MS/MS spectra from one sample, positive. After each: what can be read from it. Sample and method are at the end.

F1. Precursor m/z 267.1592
93.0700 / 17 C7H9+ (C8H14O4 lost);
95.0492 / 18;
95.0856 / 14 C7H11+ (C8H12O4 lost);
99.0442 / 29;
105.0701 / 15 C8H9+ (C7H14O4 lost);
107.0856 / 37 C8H11+ (C7H12O4 lost);
109.0649 / 21 C7H9O+ (C8H14O3 lost);
109.1014 / 16 C8H13+ (C7H10O4 lost);
119.0856 / 22 C9H11+ (C6H12O4 lost);
121.1014 / 27 C9H13+ (C6H10O4 lost);
123.0805 / 18 C8H11O+ (C7H12O3 lost);
133.1012 / 17 C10H13+ (C5H10O4 lost);
135.0806 / 17 C9H11O+ (C6H12O3 lost);
145.1013 / 23 C11H13+ (C4H10O4 lost);
147.0806 / 21 C10H11O+ (C5H12O3 lost);
147.1170 / 15 C11H15+ (C4H8O4 lost);
149.0962 / 17 C10H13O+ (C5H10O3 lost);
151.0753 / 14 C9H11O2+ (C6H12O2 lost);
161.0963 / 22 C11H13O+ (C4H10O3 lost);
161.1326 / 13 C12H17+ (C3H6O4 lost);
165.0912 / 54 C10H13O2+ (C5H10O2 lost);
171.1171 / 13 C13H15+ (C2H8O4 lost);
175.1483 / 30 C13H19+ (C2H4O4 lost);
177.1639 / 16;
185.1327 / 13 C14H17+ (CH6O4 lost);
189.1275 / 23 C13H17O+ (C2H6O3 lost);
191.1068 / 16 C12H15O2+ (C3H8O2 lost);
193.0863 / 14 C11H13O3+ (C4H10O lost);
203.1433 / 100 C14H19O+ (CH2O2 + H2O lost);
207.1382 / 14 C13H19O2+ (C2H4O2 lost);
209.1174 / 16 C12H17O3+ (C3H6O lost);
221.1538 / 44 C14H21O2+ (CH2O2 lost);
231.1382 / 45 C15H19O2+ (2 H2O lost);
249.1131 / 23;
249.1498 / 84;
267.1604 / 37 precursor
Assignment: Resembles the [M+H]+ spectrum of parthenolide (C=C1C(=O)OC2C1CCC(C)=CCCC1(C)OC21, m/z 249.1485); the precursor differs by +H2O. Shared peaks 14, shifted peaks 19. That gives C15H23O4+. The formula is firmer than the structure. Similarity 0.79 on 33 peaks. tR 6.1 min.

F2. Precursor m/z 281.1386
107.0492 / 8 C7H7O+ (C8H14O4 lost);
109.0650 / 5 C7H9O+ (C8H12O4 lost);
119.0857 / 5 C9H11+ (C6H10O5 lost);
123.0441 / 5 C7H7O2+ (C8H14O3 lost);
133.1012 / 4 C10H13+ (C5H8O5 lost);
145.1014 / 5 C11H13+ (C4H8O5 lost);
157.1014 / 5 C12H13+ (C3H8O5 lost);
161.0961 / 5 C11H13O+ (C4H8O4 lost);
175.0758 / 6 C11H11O2+ (C4H10O3 lost);
175.1119 / 9 C12H15O+ (C3H6O4 lost);
177.0548 / 81 C10H9O3+ (C5H12O2 lost);
185.0963 / 7 C13H13O+ (C2H8O4 lost);
185.1325 / 5 C14H17+ (CH4O5 lost);
203.1068 / 34 C13H15O2+ (C2H6O3 lost);
203.1427 / 4 C14H19O+ (CH2O4 lost);
213.0912 / 16 C14H13O2+ (CH8O3 lost);
231.1018 / 100 C14H15O3+ (CH6O2 lost);
245.1540 / 4;
263.1282 / 46 C15H19O4+ (H2O lost);
263.1635 / 5
Assignment: The ion is C15H21O5+. tR 6.1 min.

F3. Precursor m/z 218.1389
81.0701 / 6 C6H9+ (C4H11NO4 lost);
85.0286 / 5 C4H5O2+ (C6H15NO2 lost);
95.0856 / 15 C7H11+ (C3H9NO4 lost);
99.0441 / 5 C5H7O2+ (C5H13NO2 lost);
113.0962 / 69 C7H13O+ (C3H7NO3 lost);
123.0805 / 17 C8H11O+ (C2H9NO3 lost);
141.0911 / 100 C8H13O2+ (C2H7NO2 lost);
183.1017 / 6 C10H15O3+ (H2O + NH3 lost);
190.0862 / 5;
201.1122 / 22 C10H17O4+ (NH3 lost)
Assignment: The ion is C10H20NO4+. tR 6.1 min.

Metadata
Source given for the study: environmental samples
Instrument: Q Exactive
Study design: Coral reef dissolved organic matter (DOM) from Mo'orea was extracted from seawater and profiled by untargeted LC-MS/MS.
Setting: coral reef, Mo'orea
Method: Q Exactive LC-MS/MS, PPL extract
Material: seawater DOM (PPL extract)
Dataset: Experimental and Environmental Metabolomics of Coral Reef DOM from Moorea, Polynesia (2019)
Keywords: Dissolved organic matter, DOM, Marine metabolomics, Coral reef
